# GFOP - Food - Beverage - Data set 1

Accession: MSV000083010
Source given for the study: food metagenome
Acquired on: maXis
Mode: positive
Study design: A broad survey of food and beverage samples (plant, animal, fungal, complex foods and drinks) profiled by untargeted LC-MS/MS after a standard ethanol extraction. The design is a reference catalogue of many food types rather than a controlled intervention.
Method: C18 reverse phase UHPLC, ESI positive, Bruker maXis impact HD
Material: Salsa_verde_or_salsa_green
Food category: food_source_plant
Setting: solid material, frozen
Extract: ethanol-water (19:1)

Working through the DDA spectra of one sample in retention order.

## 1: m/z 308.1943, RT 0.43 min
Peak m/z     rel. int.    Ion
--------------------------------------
135.042      8
145.027      7
163.037      100          C9H7O3+
164.040      10
220.095      49           C12H14NO3+ loss of C4H12N2
221.098      6
291.167      6
308.193      4            precursor
Identity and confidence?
C16H26N3O3+; most likely C16H25N3O3 as [M+H]+. No structure assigned.
Structure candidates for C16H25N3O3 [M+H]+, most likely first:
  N-caffeoylspermidine, NCCCCNCCCNC(=O)C=Cc1ccc(O)c(O)c1: 33%
  NCCCNCCCCNC(=O)C=Cc1ccc(O)c(O)c1 (in silico): 14%
  not listed: 53%

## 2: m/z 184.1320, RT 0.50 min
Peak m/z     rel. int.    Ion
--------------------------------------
91.054       17           C7H7+ loss of C3H11NO2
93.069       31           C7H9+ loss of C3H9NO2
105.043      7
122.059      5            C7H8NO+ loss of C3H10O
124.111      100          C8H14N+ loss of C2H4O2
125.114      13
142.121      4
150.053      18
184.133      56           precursor
Annotation?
C10H18NO2+; most likely C10H17NO2 as [M+H]+. No structure assigned.
Structure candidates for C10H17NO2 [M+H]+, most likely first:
  O-acetyltropine, CC(=O)OC1CC2CCC(C1)N2C: 19%
  [(1R,5R)-8-methyl-8-azabicyclo[3.2.1]octan-1-yl] acetate, CC(=O)OC12CCCC(CC1)N2C: 12%
  (2-methyl-2-azabicyclo[3.2.1]octan-4-yl) acetate, CC(=O)OC1CN(C)C2CCC1C2: 3%
  not listed: 66%

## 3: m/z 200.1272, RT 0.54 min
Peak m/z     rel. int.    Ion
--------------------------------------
85.028       5            C4H5O2+
91.054       4            C7H7+
93.070       13           C7H9+
94.066       6            C6H8N+
123.103      6
124.111      22           C8H14N+ loss of C2H4O3
140.106      100          C8H14NO+ loss of C2H4O2
141.110      7
200.128      50           precursor
What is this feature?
C10H18NO3+; most likely C10H17NO3 as [M+H]+. No structure assigned. Likely class: Tropane alkaloids.
Structure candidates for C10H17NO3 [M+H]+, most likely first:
  CC(=O)OC1CC2CCC(C1)[N+]2(C)[O-] (in silico): 12%
  C=COC1CC2CC(O)CC1[N+]2(C)[O-] (in silico): 5%
  not listed: 83%
